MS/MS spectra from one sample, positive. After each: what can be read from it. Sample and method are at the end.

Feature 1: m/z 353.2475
(353.2488,1.000) precursor,
(271.1689,0.758) C18H23O2+ loss of C6H10,
(235.1481,0.638) C18H19+ loss of C6H14O2,
(335.2368,0.538) C24H31O+ loss of H2O,
(253.1585,0.518) C18H21O+ loss of C6H12O,
(317.2262,0.406) C24H29+ loss of 2 H2O,
(297.1845,0.299) C20H25O2+ loss of C4H8,
(245.1535,0.292) C16H21O2+ loss of C8H12,
(143.0856,0.233) C11H11+,
(225.1638,0.199) C17H21+ loss of C7H12O2,
(209.1324,0.172) C16H17+ loss of C8H16O2,
(285.1847,0.158) C19H25O2+ loss of C5H8,
(227.1432,0.141) C16H19O+ loss of C8H14O,
(95.0855,0.133) C7H11+,
(157.1013,0.122) C12H13+ loss of C12H20O2,
(145.1013,0.115) C11H13+,
(183.1169,0.115) C14H15+ loss of C10H18O2,
(311.2000,0.111) C21H27O2+ loss of C3H6,
(83.0857,0.100) C6H11+,
(272.1729,0.090),
(199.1479,0.090) C15H19+ loss of C9H14O2,
(197.1324,0.087) C15H17+ loss of C9H16O2,
(185.1320,0.085) C14H17+ loss of C10H16O2,
(171.1169,0.085) C13H15+ loss of C11H18O2,
(236.1508,0.084),
(336.2396,0.077),
(169.1012,0.075) C13H13+ loss of C11H20O2,
(249.1637,0.073) C19H21+ loss of C5H12O2,
(223.1483,0.065) C17H19+ loss of C7H14O2,
(261.1637,0.064),
(243.1386,0.063) C16H19O2+ loss of C8H14,
(254.1620,0.062),
(211.1479,0.062) C16H19+ loss of C8H14O2,
(318.2284,0.061),
(85.0650,0.061) C5H9O+,
(101.0596,0.058) C5H9O2+
Call: Ion formula C24H33O2+; adduct and structure open. Likely class: Steroids and steroid derivatives. Retention 4.6 min.

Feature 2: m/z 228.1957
(95.0854,1.000) C7H11+ loss of C6H15NO2,
(175.1483,0.744) C13H19+ loss of 2 H2O + NH3,
(109.1012,0.619) C8H13+ loss of C5H13NO2,
(83.0856,0.451) C6H11+ loss of C7H15NO2,
(81.0700,0.410) C6H9+ loss of C7H17NO2,
(67.0546,0.291) C5H7+ loss of C8H19NO2,
(97.1012,0.290) C7H13+ loss of C6H13NO2,
(193.1588,0.262) C13H21O+ loss of H2O + NH3,
(133.1013,0.229) C10H13+ loss of C3H13NO2,
(69.0702,0.200) C5H9+ loss of C8H17NO2,
(119.0856,0.180) C9H11+ loss of C4H15NO2,
(55.0548,0.176) C4H7+ loss of C9H19NO2,
(97.0646,0.141) C6H9O+ loss of C7H17NO,
(111.0806,0.140) C7H11O+ loss of C6H15NO,
(151.1484,0.136) C11H19+ loss of C2H7NO2,
(93.0701,0.135) C7H9+ loss of C6H17NO2,
(147.1172,0.110) C11H15+ loss of C2H11NO2,
(90.9766,0.108),
(123.1170,0.105) C9H15+ loss of C4H11NO2,
(137.0961,0.091),
(107.0855,0.085) C8H11+ loss of C5H15NO2,
(228.1961,0.084) precursor,
(71.0495,0.074) C4H7O+ loss of C9H19NO,
(85.0651,0.050) C5H9O+ loss of C8H17NO,
(149.1326,0.048) C11H17+ loss of C2H9NO2,
(211.1693,0.045) C13H23O2+ loss of NH3,
(163.9407,0.044),
(123.0804,0.040) C8H11O+ loss of C5H15NO
Call: Ion formula C13H26NO2+; adduct and structure open. Likely class: Fatty Acyls. Retention 4.6 min.

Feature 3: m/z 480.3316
(426.3004,1.000) C27H40NO3+ loss of 3 H2O,
(337.2522,0.658) C24H33O+ loss of C3H13NO5,
(90.0550,0.641) C3H8NO2+,
(319.2420,0.314) C24H31+ loss of C3H15NO6,
(209.1328,0.264) C16H17+,
(213.1641,0.202) C16H21+,
(172.0968,0.202) C8H14NO3+,
(227.1432,0.177) C16H19O+,
(427.3015,0.164),
(444.3108,0.164) C27H42NO4+ loss of 2 H2O,
(123.0554,0.145),
(227.1790,0.093) C17H23+,
(286.2160,0.090) C19H28NO+ loss of C8H18O5,
(199.1477,0.089) C15H19+,
(287.2202,0.086),
(418.2609,0.084),
(107.0856,0.065) C8H11+,
(338.2566,0.063),
(480.3361,0.063) precursor,
(225.1633,0.059) C17H21+,
(241.1930,0.056),
(109.1012,0.056) C8H13+,
(105.0697,0.052) C8H9+,
(159.1166,0.052) C12H15+,
(124.0583,0.052),
(255.0966,0.050),
(185.1318,0.050) C14H17+,
(263.8586,0.050),
(119.0859,0.045) C9H11+,
(90.9770,0.044),
(211.1485,0.043) C16H19+,
(330.2069,0.043),
(378.9689,0.043),
(331.2105,0.042) C17H31O6+ loss of C10H15N,
(347.2349,0.042)
Call: Ala-CA, CC(NC(=O)CCC(C)C1CCC2C3C(O)CC4CC(O)CCC4(C)C3CC(O)C12C)C(=O)O or a close isomer (C27H45NO6, [M+H]+). Likely class: Steroids and steroid derivatives. Retention 4.7 min.
Structure candidates for C27H45NO6 [M+H]+, most likely first: Ala-CA, CC(NC(=O)CCC(C)C1CCC2C3C(O)CC4CC(O)CCC4(C)C3CC(O)C12C)C(=O)O, p=0.17; CC(CCC(=O)NCCC(=O)O)C1CCC2C3C(O)CC4CC(O)CCC4(C)C3CC(O)C12C, p=0.03; something else, p=0.80

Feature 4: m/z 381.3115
(381.3123,1.000) precursor,
(72.0811,0.688) C4H10N+,
(363.3009,0.550) C22H39N2O2+ loss of H2O,
(346.2745,0.335) C22H36NO2+ loss of H2O + NH3,
(70.0654,0.212) C4H8N+,
(113.0599,0.126) C6H9O2+,
(364.2885,0.113),
(95.0856,0.102) C7H11+,
(257.1906,0.094),
(81.0702,0.087) C6H9+,
(247.2054,0.044) C17H27O+ loss of C5H14N2O2,
(67.0548,0.043) C5H7+,
(135.1175,0.043) C10H15+,
(159.1173,0.042) C12H15+,
(69.0702,0.041) C5H9+,
(229.1954,0.041),
(133.1015,0.041) C10H13+,
(83.0858,0.041) C6H11+,
(121.1007,0.038) C9H13+,
(93.0701,0.035) C7H9+,
(347.2792,0.035),
(328.2639,0.035) C22H34NO+ loss of 2 H2O + NH3,
(119.0858,0.033) C9H11+,
(136.1123,0.032) C9H14N+,
(131.0857,0.030) C10H11+,
(105.0703,0.030) C8H9+,
(73.0651,0.029) C4H9O+,
(107.0855,0.029) C8H11+,
(345.2893,0.029) C22H37N2O+ loss of 2 H2O
Call: Ion C22H41N2O3+, likely [M+H]+ of C22H40N2O3; structure open. Retention 4.7 min.
Structure candidates for C22H40N2O3 [M+H]+, most likely first: CCCCCC(O)C=CC1CCC(=O)C1CCCCC(=O)NCCCCN (in silico), p=0.10; something else, p=0.90

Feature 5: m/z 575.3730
(504.3139,1.000) C29H46NO4S+ loss of H9NO3,
(126.0221,0.306) C2H8NO3S+,
(522.3244,0.292) C29H48NO5S+ loss of 2 H2O + NH3,
(379.2996,0.254),
(505.3186,0.228),
(145.1010,0.180) C11H13+,
(89.0598,0.168),
(159.1172,0.142) C12H15+,
(133.0859,0.137),
(253.1956,0.137) C19H25+,
(227.1803,0.124) C17H23+,
(171.1172,0.084) C13H15+,
(213.1641,0.082) C16H21+,
(73.0288,0.075) C3H5O2+,
(81.0700,0.071) C6H9+,
(250.1105,0.071) C10H20NO4S+,
(147.1168,0.065) C11H15+,
(523.3268,0.046),
(95.0860,0.046) C7H11+,
(255.2108,0.045) C19H27+,
(241.1962,0.044) C18H25+,
(199.1477,0.041) C15H19+
Call: Ion C29H55N2O7S+, likely [M+NH4]+ of C29H51NO7S; structure open. Likely class: Steroids and steroid derivatives. Retention 4.7 min.
Structure candidates for C29H51NO7S [M+NH4]+, most likely first: CC(CCCC(C)C1CCC2C3C(O)CC4CC(O)CCC4(C)C3CC(O)C12C)C(=O)NCCS(=O)(=O)O, p=0.48; CC(CCCC(C)C1CCC2C3C(O)CC4CC(O)CC(O)C4(C)C3CCC12C)C(=O)NCCS(=O)(=O)O, p=0.04; something else, p=0.48

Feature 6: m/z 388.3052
(85.0285,1.000) C4H5O2+,
(388.3059,0.507) precursor,
(60.0812,0.114) C3H10N+,
(311.2216,0.082) C18H31O4+ loss of C3H11NO,
(353.2472,0.071),
(58.0656,0.053) C3H8N+
Call: Fragments are those of a acylcarnitine. Mass fits CAR 14:0;O, C21H41NO5, as [M+H]+. Retention 4.8 min.

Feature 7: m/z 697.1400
(345.0609,1.000) C17H13O8+,
(330.0374,0.176) C16H10O8+•,
(260.0675,0.163) C14H12O5+•,
(346.0645,0.103),
(177.0549,0.096) C10H9O3+
Call: Ion formula C33H29O17+; adduct and structure open. Retention 4.8 min.

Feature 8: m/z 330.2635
(85.0285,1.000) C4H5O2+,
(330.2638,0.354) precursor,
(113.0597,0.141) C6H9O2+,
(271.1902,0.117) C15H27O4+ loss of C3H9N,
(60.0812,0.099) C3H10N+,
(85.1013,0.048) C6H13+
Call: Lipid: CAR 11:0 (C18H35NO4, [M+H]+). Retention 4.8 min.

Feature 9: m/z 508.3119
(279.2316,1.000) C18H31O2+,
(134.0448,0.595),
(81.0702,0.378) C6H9+,
(297.2426,0.272) C18H33O3+,
(95.0857,0.251) C7H11+,
(67.0547,0.203) C5H7+,
(116.0347,0.163),
(135.1167,0.106) C10H15+,
(88.0394,0.099),
(109.1012,0.096) C8H13+,
(121.1015,0.092) C9H13+,
(139.1113,0.089) C9H15O+,
(203.1275,0.084) C10H19O4+,
(123.1170,0.084) C9H15+,
(189.1126,0.081) C9H17O4+,
(147.1173,0.075) C11H15+,
(173.1327,0.074) C13H17+,
(447.3502,0.071),
(107.0853,0.069) C8H11+,
(69.0702,0.069) C5H9+,
(261.2204,0.067) C18H29O+,
(93.0703,0.065) C7H9+,
(125.0960,0.059) C8H13O+,
(209.1529,0.055) C13H21O2+,
(90.9766,0.055),
(149.1330,0.055) C11H17+,
(119.0857,0.054) C9H11+,
(97.1016,0.053) C7H13+,
(149.0970,0.047) C10H13O+,
(74.0240,0.047),
(137.1331,0.047) C10H17+,
(385.3114,0.045),
(173.1190,0.044),
(91.0544,0.042) C7H7+
Call: Ion formula C24H46NO10+; adduct and structure open. Likely class: Fatty Acyls. Retention 4.8 min.

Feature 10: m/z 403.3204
(385.3110,1.000) C26H41O2+ loss of H2O,
(95.0855,0.297) C7H11+,
(145.1012,0.295) C11H13+,
(253.1947,0.268),
(159.1168,0.247) C12H15+,
(129.0909,0.239) C7H13O2+,
(349.2898,0.227) C26H37+ loss of 3 H2O,
(213.1640,0.220) C16H21+ loss of C10H22O3,
(135.1172,0.183) C10H15+,
(81.0701,0.176) C6H9+,
(199.1487,0.167) C15H19+,
(147.1170,0.166) C11H15+,
(367.2995,0.159) C26H39O+ loss of 2 H2O,
(227.1796,0.156) C17H23+ loss of C9H20O3,
(386.3149,0.154),
(215.1794,0.149) C16H23+ loss of C10H20O3,
(107.0856,0.147) C8H11+,
(161.1325,0.135) C12H17+,
(187.1485,0.132) C14H19+,
(109.1012,0.132) C8H13+,
(83.0857,0.130) C6H11+,
(171.1165,0.130) C13H15+,
(133.1014,0.128) C10H13+,
(239.1781,0.127),
(241.1944,0.123) C18H25+ loss of C8H18O3,
(113.0964,0.122) C7H13O+,
(119.0853,0.122) C9H11+,
(173.1328,0.122) C13H17+,
(105.0697,0.117) C8H9+,
(201.1639,0.111) C15H21+,
(185.1328,0.110) C14H17+,
(121.1009,0.108) C9H13+,
(93.0699,0.106) C7H9+,
(323.2736,0.105) C24H35+ loss of C2H8O3,
(111.0803,0.094) C7H11O+,
(257.1896,0.086) C18H25O+ loss of C8H18O2
Call: Ion formula C26H43O3+; adduct and structure open. Likely class: Steroids and steroid derivatives. Retention 4.8 min.

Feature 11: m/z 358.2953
(62.0605,1.000) C2H8NO+,
(322.2744,0.746) C20H36NO2+ loss of 2 H2O,
(95.0857,0.209) C7H11+,
(81.0701,0.190) C6H9+,
(340.2859,0.116) C20H38NO3+ loss of H2O,
(109.1012,0.102) C8H13+,
(90.9768,0.102),
(107.0858,0.094) C8H11+,
(67.0545,0.086) C5H7+,
(279.2321,0.057) C18H31O2+ loss of C2H9NO2,
(323.2766,0.056),
(93.0699,0.052) C7H9+,
(121.1012,0.052) C9H13+,
(149.1321,0.050) C11H17+,
(135.1168,0.049) C10H15+,
(133.1013,0.043) C10H13+
Call: Ion formula C20H40NO4+; adduct and structure open. Likely class: Organonitrogen compounds. Retention 4.8 min.

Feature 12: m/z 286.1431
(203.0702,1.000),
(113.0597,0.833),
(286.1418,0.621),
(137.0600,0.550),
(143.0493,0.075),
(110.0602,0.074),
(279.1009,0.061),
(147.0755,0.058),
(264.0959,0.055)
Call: No confident match or formula. Retention 4.8 min.

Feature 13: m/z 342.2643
(85.0285,1.000) C4H5O2+,
(342.2645,0.478) precursor,
(283.1891,0.130),
(163.1482,0.078) C12H19+ loss of C7H17NO4,
(60.0812,0.073) C3H10N+,
(81.0700,0.056) C6H9+
Call: Fragments are those of a acylcarnitine. Mass fits CAR 12:1, C19H35NO4, as [M+H]+. The chain is known only by its carbons and double bonds. Retention 4.9 min.

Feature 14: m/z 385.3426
(367.3324,1.000) C22H43N2O2+ loss of H2O,
(350.3058,0.696) C22H40NO2+ loss of H2O + NH3,
(72.0811,0.480) C4H10N+,
(85.0286,0.351) C4H5O2+,
(385.3433,0.239) precursor,
(95.0856,0.184) C7H11+,
(121.1012,0.171) C9H13+,
(81.0700,0.147) C6H9+,
(163.1483,0.139) C12H19+,
(60.0813,0.129) C3H10N+,
(368.3378,0.115),
(67.0546,0.094) C5H7+,
(107.0857,0.092) C8H11+,
(351.3104,0.089),
(93.0699,0.077) C7H9+,
(69.0704,0.057) C5H9+,
(109.1014,0.056) C8H13+,
(79.0545,0.050) C6H7+,
(164.1517,0.049),
(55.0548,0.049) C4H7+,
(83.0858,0.048) C6H11+,
(97.1013,0.047) C7H13+,
(135.1170,0.042) C10H15+,
(73.0651,0.041) C4H9O+
Call: Ion C22H45N2O3+, likely [M+H]+ of C22H44N2O3; structure open. Retention 4.9 min.

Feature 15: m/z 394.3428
(100.0758,1.000) C5H10NO+,
(394.3433,0.956) precursor,
(278.2477,0.130) C18H32NO+ loss of C5H12N2O
Call: Ion C23H44N3O2+, likely [M+H]+ of C23H43N3O2; structure open. Retention 4.9 min.
Structure candidates for C23H43N3O2 [M+H]+, most likely first: CCCCCC=CCC=CCCCC(=O)NCCCCNCCCNC(C)=O (in silico), p=0.15; something else, p=0.85

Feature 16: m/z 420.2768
(97.1012,1.000) C7H13+,
(69.0702,0.866) C5H9+,
(263.2364,0.741) C18H31O+ loss of C3H11NO4S,
(83.0857,0.686) C6H11+,
(122.0270,0.636) C3H8NO2S+,
(245.2267,0.561) C18H29+ loss of C3H13NO5S,
(402.2665,0.538) C21H40NO4S+ loss of H2O,
(81.0699,0.507) C6H9+,
(95.0853,0.467) C7H11+,
(111.1169,0.437) C8H15+,
(109.1013,0.416) C8H13+,
(107.0854,0.403) C8H11+,
(133.1006,0.389) C10H13+,
(57.0703,0.261) C4H9+,
(121.1012,0.231) C9H13+,
(149.1319,0.191) C11H17+,
(175.1472,0.187),
(119.0859,0.183) C9H11+,
(88.0392,0.180) C3H6NO2+,
(161.1327,0.174) C12H17+,
(179.1428,0.164) C12H19O+,
(193.1591,0.150) C13H21O+,
(313.2219,0.140),
(163.1493,0.138),
(125.0960,0.137) C8H13O+,
(191.1429,0.131) C13H19O+,
(299.1403,0.130),
(298.2722,0.129),
(298.2278,0.122),
(173.1174,0.118) C9H17O3+,
(149.0966,0.104) C10H13O+,
(189.1637,0.101) C14H21+,
(74.0345,0.093)
Call: Ion C21H42NO5S+, likely [M+H]+ of C21H41NO5S; structure open. Retention 4.9 min.

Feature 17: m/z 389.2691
(371.2592,1.000) C24H35O3+ loss of H2O,
(353.2481,0.920) C24H33O2+ loss of 2 H2O,
(335.2362,0.342) C24H31O+ loss of 3 H2O,
(85.0285,0.314) C4H5O2+,
(229.1587,0.102) C16H21O+ loss of C8H16O3,
(119.0852,0.101) C9H11+,
(372.2619,0.096),
(107.0855,0.087) C8H11+,
(354.2492,0.079),
(81.0703,0.079) C6H9+,
(211.1471,0.072),
(157.1016,0.068) C12H13+,
(159.1178,0.066) C12H15+,
(173.1323,0.066) C13H17+,
(60.0812,0.061),
(89.0600,0.059),
(75.0197,0.056),
(109.0064,0.056),
(77.0808,0.053)
Call: Ion C24H37O4+, likely [M+H]+ of C24H36O4; structure open. Likely class: Steroids and steroid derivatives. Retention 4.9 min.

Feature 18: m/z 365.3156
(85.0286,1.000) C4H5O2+,
(72.0811,0.543) C4H10N+,
(347.3066,0.494) C22H39N2O+ loss of H2O,
(330.2791,0.367) C22H36NO+ loss of H2O + NH3,
(307.2713,0.280),
(126.0527,0.264),
(70.0654,0.246) C4H8N+,
(262.2143,0.239),
(60.0812,0.232) C3H10N+,
(95.0855,0.181) C7H11+,
(81.0699,0.173) C6H9+,
(67.0546,0.149) C5H7+,
(145.1013,0.148) C11H13+,
(240.2323,0.141) C15H30NO+ loss of C7H11NO,
(107.0855,0.121) C8H11+,
(109.1013,0.114) C8H13+,
(121.1011,0.097) C9H13+,
(93.0699,0.093) C7H9+,
(175.1485,0.056) C13H19+ loss of C9H22N2O2,
(187.1478,0.053) C14H19+ loss of C8H22N2O2,
(119.0856,0.051) C9H11+,
(105.0698,0.048) C8H9+,
(163.1481,0.048) C12H19+,
(133.1012,0.046) C10H13+,
(348.3105,0.045),
(131.0858,0.043) C10H11+,
(115.0867,0.041) C5H11N2O+,
(79.0543,0.040) C6H7+
Call: Best ion formula, uncertain: C22H41N2O2+. Retention 4.9 min.

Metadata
Source: Homo sapiens
Mass spectrometer: Q Exactive
Preparation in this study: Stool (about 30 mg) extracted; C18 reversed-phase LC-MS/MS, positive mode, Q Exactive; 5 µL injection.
Study design: Human stool samples from people with inflammatory bowel disease were analysed by untargeted LC-MS/MS in positive mode. The set includes solvent blanks, washes, standard mixes and a QC.
Run details: clinical group: inflammatory bowel disease; material: feces; method: C18 reversed-phase, positive mode, Q Exactive
Data set: SEED - Hyperbaric
